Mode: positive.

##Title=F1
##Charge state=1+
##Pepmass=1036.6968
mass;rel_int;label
1036.6963;0.93;C53H94N7O13+ precursor
1018.6858;0.12;
923.6133;0.15;
711.4553;0.09;
699.4669;0.09;
695.4957;0.17;
686.4534;0.39;
685.4506;1.00;
667.4399;0.10;
596.4264;0.29;
578.4152;0.14;C32H56N3O6+
554.3546;0.14;
483.3408;0.27;
465.3287;0.18;C21H45N4O7+
455.2818;0.13;
442.2693;0.10;
441.2660;0.46;
370.2519;0.15;
360.2056;0.10;
352.2409;0.26;
342.1942;0.17;
328.1775;0.21;
245.1732;0.11;
229.1035;0.13;
227.1605;0.27;
201.1069;0.11;
199.1636;0.12;
86.0697;0.15;
Annotation: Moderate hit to Surfactin C, CC(C)CCCCCCCCCC1CC(=O)NC(CCC(=O)O)C(=O)NC(CC(C)C)C(=O)NC(CC(C)C)C(=O)NC(C(C)C)C(=O)NC(CC(=O)O)C(=O)NC(CC(C)C)C(=O)NC(CC(C)C)C(=O)O1; C53H93N7O13 as [M+H]+. The formula is firmer than the structure. Chain, branch and double-bond positions are not determined. RT = 373 s

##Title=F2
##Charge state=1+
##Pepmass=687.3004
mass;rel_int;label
687.2999;1.00;C35H42F3N4O7+ precursor
670.2892;0.07;
669.2876;0.17;C35H40F3N4O6+ (loss of H2O)
521.1563;0.03;
439.1740;0.04;
410.2321;0.04;
409.2269;0.15;
408.2165;0.06;
407.2123;0.32;
391.2137;0.03;
326.1972;0.03;
304.0615;0.04;
303.0582;0.44;
301.0426;0.05;
263.1243;0.03;
226.1407;0.03;
211.1297;0.03;
189.0701;0.08;
171.0581;0.07;C4H9F2N2O3+
155.0610;0.03;
143.0968;0.03;
143.0607;0.02;
129.0804;0.03;
120.0569;0.05;
115.0629;0.02;
86.0693;0.07;
86.0318;0.04;
70.0358;0.04;
Annotation: Formula only (level 4): C35H41F3N4O7, [M+H]+. RT = 236 s

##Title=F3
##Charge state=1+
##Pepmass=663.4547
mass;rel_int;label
663.4518;0.10;C42H64O4P+ precursor
661.3512;0.05;
608.3898;0.08;
607.3900;0.27;C38H56O4P+ (loss of C4H8)
553.3345;0.04;
552.3288;0.25;
551.3278;0.57;C34H48O4P+
497.2658;0.05;
496.2644;0.40;
495.2627;1.00;
440.2010;0.10;
439.1997;0.34;
383.1344;0.09;
311.2795;0.04;
Annotation: [M+H]+, C42H63O4P, CC(C)(C)c1ccc(OP(=O)(Oc2ccc(C(C)(C)C)cc2C(C)(C)C)Oc2ccc(C(C)(C)C)cc2C(C)(C)C)c(C(C)(C)C)c1, Tris(2,4-di-tert-butylphenyl)phosphate [level 2]. RT = 507 s

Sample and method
Source: Staphylococcus sp.
Instrument: impact HD
Preparation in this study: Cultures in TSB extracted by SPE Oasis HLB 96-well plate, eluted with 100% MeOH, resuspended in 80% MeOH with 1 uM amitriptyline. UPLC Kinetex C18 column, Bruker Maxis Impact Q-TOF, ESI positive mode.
Setting: human skin isolate
Medium: TSB
Material: culture extract of skin isolate
Extract: SPE HLB, 100% MeOH elution
Title: Human Skin Microbiome Isolates
Repository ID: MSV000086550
